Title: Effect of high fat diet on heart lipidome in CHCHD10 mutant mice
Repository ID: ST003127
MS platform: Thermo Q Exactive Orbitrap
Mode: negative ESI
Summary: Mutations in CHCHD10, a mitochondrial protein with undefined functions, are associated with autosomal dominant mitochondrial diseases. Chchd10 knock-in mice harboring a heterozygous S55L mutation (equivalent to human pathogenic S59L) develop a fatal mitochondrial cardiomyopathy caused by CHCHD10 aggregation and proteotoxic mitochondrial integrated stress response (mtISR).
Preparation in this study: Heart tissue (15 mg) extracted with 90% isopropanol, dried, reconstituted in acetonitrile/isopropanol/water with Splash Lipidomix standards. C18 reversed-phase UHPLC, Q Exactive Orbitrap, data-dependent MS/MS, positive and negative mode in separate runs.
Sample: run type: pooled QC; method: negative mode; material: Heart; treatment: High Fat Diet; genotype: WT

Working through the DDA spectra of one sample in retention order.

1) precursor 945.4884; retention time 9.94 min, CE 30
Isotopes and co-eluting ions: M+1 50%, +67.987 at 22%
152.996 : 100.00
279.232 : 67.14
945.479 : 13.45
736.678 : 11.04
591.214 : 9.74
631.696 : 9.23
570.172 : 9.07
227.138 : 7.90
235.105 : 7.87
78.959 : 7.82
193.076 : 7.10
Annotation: DLCL 36:4, CCCCCC=CC=CCCCCCCCCC(=O)OCC(O)COP(=O)(O)OCC(O)COP(=O)(O)OCC(O)COC(=O)CCCCCCCCC=CC=CCCCCC or a close isomer (C45H82O15P2, [M+Na-2H]-). Class: Glycerophospholipids. Another ion of the same compound would help confirm this. Confidence 0.92.
Fragment ions: 78.959: O3P-; 279.232: C18H31O2-; 591.214: C26H41O11P2-; 945.479: C45H80NaO15P2- precursor

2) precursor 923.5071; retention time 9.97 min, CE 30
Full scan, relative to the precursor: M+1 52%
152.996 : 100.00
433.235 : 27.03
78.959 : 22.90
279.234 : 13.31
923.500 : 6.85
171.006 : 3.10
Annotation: C45H82O15P2, [M-H]-: *OCC(O)COP(=O)(O)OCC(O)COP(=O)(O)OCC(O)CO* with * = 2 chains, 36:4 in total or an isomer (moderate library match).
Fragment ions: 78.959: O3P-; 152.996: C3H6O5P-; 171.006: C3H8O6P-; 279.234: C18H31O2-; 433.235: C21H38O7P-; 923.500: C45H81O15P2- precursor

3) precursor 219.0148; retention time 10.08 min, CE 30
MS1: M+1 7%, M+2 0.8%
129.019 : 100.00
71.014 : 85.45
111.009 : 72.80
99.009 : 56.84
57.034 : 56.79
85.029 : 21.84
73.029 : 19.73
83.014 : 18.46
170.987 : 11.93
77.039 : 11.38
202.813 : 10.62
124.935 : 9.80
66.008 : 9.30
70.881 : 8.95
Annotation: Composition C7H7O8-; not identified further. Confidence 0.99.
Fragment ions: 57.034: C3H5O-; 71.014: C3H3O2-; 73.029: C3H5O2-; 83.014: C4H3O2-; 85.029: C4H5O2-; 99.009: C4H3O3-; 111.009: C5H3O3-; 129.019: C5H5O4- loss of C2H2O4

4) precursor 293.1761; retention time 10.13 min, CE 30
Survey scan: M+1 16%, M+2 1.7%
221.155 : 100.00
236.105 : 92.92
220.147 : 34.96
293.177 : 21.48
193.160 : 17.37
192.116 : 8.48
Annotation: Composition C17H25O4-; not identified further. Confidence 1.00.
Fragment ions: 193.160: C13H21O-; 220.147: C14H20O2-•; 221.155: C14H21O2- loss of C3H4O2; 236.105: C13H16O4-•; 293.177: C17H25O4- precursor

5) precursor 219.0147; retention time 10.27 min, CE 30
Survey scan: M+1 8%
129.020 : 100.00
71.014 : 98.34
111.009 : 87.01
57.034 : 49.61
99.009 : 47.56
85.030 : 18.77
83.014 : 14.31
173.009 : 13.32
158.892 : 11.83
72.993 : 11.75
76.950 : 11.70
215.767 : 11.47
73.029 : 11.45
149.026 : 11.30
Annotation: Composition C7H7O8-; not identified further. Confidence 0.99.
Fragment ions: 57.034: C3H5O-; 71.014: C3H3O2-; 72.993: C2HO3-; 73.029: C3H5O2-; 83.014: C4H3O2-; 85.030: C4H5O2-; 99.009: C4H3O3-; 111.009: C5H3O3-; 129.020: C5H5O4- loss of C2H2O4; 173.009: C6H5O6- loss of CH2O2

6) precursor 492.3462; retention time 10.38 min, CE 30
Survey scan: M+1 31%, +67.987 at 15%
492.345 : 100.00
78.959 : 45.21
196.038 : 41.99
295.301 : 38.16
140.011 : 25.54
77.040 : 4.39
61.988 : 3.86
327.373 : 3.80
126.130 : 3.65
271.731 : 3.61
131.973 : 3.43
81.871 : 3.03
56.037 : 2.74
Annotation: Composition C25H51NO6P-; not identified further. Class: Glycerophospholipids. Confidence 1.00.
Fragment ions: 77.040: C6H5-; 78.959: O3P-; 140.011: C2H7NO4P-; 196.038: C5H11NO5P-; 295.301: C20H39O-; 492.345: C25H51NO6P- precursor

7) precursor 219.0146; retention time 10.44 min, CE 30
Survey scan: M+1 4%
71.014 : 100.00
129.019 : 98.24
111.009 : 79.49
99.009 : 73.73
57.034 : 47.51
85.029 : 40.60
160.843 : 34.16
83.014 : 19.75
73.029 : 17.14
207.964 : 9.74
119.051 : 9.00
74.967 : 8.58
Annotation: Composition C7H7O8-; not identified further. Confidence 0.99.
Fragment ions: 57.034: C3H5O-; 71.014: C3H3O2-; 73.029: C3H5O2-; 83.014: C4H3O2-; 85.029: C4H5O2-; 99.009: C4H3O3-; 111.009: C5H3O3-; 129.019: C5H5O4- loss of C2H2O4

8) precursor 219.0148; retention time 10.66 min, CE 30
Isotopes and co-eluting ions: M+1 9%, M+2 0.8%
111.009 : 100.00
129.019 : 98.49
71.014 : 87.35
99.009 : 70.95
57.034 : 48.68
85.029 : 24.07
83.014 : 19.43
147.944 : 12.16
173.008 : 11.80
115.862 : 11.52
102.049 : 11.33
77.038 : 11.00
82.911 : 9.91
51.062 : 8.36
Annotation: Composition C7H7O8-; not identified further. Confidence 0.99.
Fragment ions: 57.034: C3H5O-; 71.014: C3H3O2-; 83.014: C4H3O2-; 85.029: C4H5O2-; 99.009: C4H3O3-; 111.009: C5H3O3-; 129.019: C5H5O4- loss of C2H2O4; 173.008: C6H5O6- loss of CH2O2

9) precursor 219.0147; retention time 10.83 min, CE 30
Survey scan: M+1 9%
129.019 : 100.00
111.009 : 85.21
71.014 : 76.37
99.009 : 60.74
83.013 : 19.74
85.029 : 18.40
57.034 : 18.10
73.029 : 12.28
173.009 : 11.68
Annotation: Composition C7H7O8-; not identified further. Confidence 0.99.
Fragment ions: 57.034: C3H5O-; 71.014: C3H3O2-; 73.029: C3H5O2-; 83.013: C4H3O2-; 85.029: C4H5O2-; 99.009: C4H3O3-; 111.009: C5H3O3-; 129.019: C5H5O4- loss of C2H2O4; 173.009: C6H5O6- loss of CH2O2

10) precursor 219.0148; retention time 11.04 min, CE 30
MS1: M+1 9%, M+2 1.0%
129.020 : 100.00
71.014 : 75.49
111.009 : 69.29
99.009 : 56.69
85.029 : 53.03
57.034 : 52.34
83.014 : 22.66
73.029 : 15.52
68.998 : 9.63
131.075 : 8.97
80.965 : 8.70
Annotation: Composition C7H7O8-; not identified further. Confidence 0.99.
Fragment ions: 57.034: C3H5O-; 68.998: C3HO2-; 71.014: C3H3O2-; 73.029: C3H5O2-; 83.014: C4H3O2-; 85.029: C4H5O2-; 99.009: C4H3O3-; 111.009: C5H3O3-; 129.020: C5H5O4- loss of C2H2O4

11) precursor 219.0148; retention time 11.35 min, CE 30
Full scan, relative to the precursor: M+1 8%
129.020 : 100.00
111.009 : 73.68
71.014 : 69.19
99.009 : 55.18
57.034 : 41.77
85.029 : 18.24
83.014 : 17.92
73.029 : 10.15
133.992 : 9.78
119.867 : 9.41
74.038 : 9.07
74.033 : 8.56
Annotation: Composition C7H7O8-; not identified further. Confidence 0.99.
Fragment ions: 57.034: C3H5O-; 71.014: C3H3O2-; 73.029: C3H5O2-; 83.014: C4H3O2-; 85.029: C4H5O2-; 99.009: C4H3O3-; 111.009: C5H3O3-; 129.020: C5H5O4- loss of C2H2O4

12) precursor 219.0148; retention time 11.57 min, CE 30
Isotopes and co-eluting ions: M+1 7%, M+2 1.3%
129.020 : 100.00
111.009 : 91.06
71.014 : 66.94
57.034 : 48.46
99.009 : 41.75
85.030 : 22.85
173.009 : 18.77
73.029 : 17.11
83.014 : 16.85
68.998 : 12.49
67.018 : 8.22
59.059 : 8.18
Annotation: Composition C7H7O8-; not identified further. Confidence 0.99.
Fragment ions: 57.034: C3H5O-; 67.018: C4H3O-; 68.998: C3HO2-; 71.014: C3H3O2-; 73.029: C3H5O2-; 83.014: C4H3O2-; 85.030: C4H5O2-; 99.009: C4H3O3-; 111.009: C5H3O3-; 129.020: C5H5O4- loss of C2H2O4; 173.009: C6H5O6- loss of CH2O2

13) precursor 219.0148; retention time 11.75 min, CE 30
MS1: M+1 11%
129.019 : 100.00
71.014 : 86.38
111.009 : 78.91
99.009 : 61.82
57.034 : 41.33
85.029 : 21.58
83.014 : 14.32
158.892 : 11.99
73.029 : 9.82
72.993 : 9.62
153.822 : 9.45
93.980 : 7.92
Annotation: Composition C7H7O8-; not identified further. Confidence 0.99.
Fragment ions: 57.034: C3H5O-; 71.014: C3H3O2-; 72.993: C2HO3-; 73.029: C3H5O2-; 83.014: C4H3O2-; 85.029: C4H5O2-; 99.009: C4H3O3-; 111.009: C5H3O3-; 129.019: C5H5O4- loss of C2H2O4

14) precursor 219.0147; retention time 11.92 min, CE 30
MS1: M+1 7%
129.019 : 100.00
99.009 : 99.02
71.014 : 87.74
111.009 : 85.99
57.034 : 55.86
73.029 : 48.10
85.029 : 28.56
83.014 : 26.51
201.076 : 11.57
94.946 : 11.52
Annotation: Composition C7H7O8-; not identified further. Confidence 0.99.
Fragment ions: 57.034: C3H5O-; 71.014: C3H3O2-; 73.029: C3H5O2-; 83.014: C4H3O2-; 85.029: C4H5O2-; 99.009: C4H3O3-; 111.009: C5H3O3-; 129.019: C5H5O4- loss of C2H2O4

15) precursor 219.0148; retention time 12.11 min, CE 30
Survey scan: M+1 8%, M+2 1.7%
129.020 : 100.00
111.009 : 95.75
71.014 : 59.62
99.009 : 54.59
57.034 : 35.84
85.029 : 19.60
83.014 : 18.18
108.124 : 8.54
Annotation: Composition C7H7O8-; not identified further. Confidence 0.99.
Fragment ions: 57.034: C3H5O-; 71.014: C3H3O2-; 83.014: C4H3O2-; 85.029: C4H5O2-; 99.009: C4H3O3-; 111.009: C5H3O3-; 129.020: C5H5O4- loss of C2H2O4

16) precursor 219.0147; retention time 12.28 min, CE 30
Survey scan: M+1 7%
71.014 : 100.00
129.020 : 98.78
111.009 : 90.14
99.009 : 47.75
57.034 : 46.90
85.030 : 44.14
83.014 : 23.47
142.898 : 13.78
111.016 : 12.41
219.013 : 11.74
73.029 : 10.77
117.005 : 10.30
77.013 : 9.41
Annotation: Composition C7H7O8-; not identified further. Confidence 0.99.
Fragment ions: 57.034: C3H5O-; 71.014: C3H3O2-; 73.029: C3H5O2-; 83.014: C4H3O2-; 85.030: C4H5O2-; 99.009: C4H3O3-; 111.009: C5H3O3-; 129.020: C5H5O4- loss of C2H2O4; 219.013: C7H7O8- precursor

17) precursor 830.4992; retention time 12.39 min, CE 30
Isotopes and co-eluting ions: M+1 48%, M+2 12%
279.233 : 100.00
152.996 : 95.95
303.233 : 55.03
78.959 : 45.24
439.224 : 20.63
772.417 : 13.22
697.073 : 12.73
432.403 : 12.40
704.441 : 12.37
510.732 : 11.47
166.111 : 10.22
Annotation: Likely formula C46H74NO10P ([M-H]-, ion C46H73NO10P-). Class: Glycerophospholipids. Confidence 0.90.
Fragment ions: 78.959: O3P-; 152.996: C3H6O5P-; 279.233: C18H31O2-; 303.233: C20H31O2-; 439.224: C23H36O6P-; 704.441: C40H65O8P-•; 772.417: C42H63NO10P- loss of C4H10

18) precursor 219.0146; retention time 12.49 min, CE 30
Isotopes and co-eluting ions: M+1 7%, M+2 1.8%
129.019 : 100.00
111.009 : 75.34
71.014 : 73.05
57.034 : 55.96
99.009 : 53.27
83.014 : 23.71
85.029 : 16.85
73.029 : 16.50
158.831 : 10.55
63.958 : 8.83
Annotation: Composition C7H7O8-; not identified further. Confidence 0.99.
Fragment ions: 57.034: C3H5O-; 71.014: C3H3O2-; 73.029: C3H5O2-; 83.014: C4H3O2-; 85.029: C4H5O2-; 99.009: C4H3O3-; 111.009: C5H3O3-; 129.019: C5H5O4- loss of C2H2O4
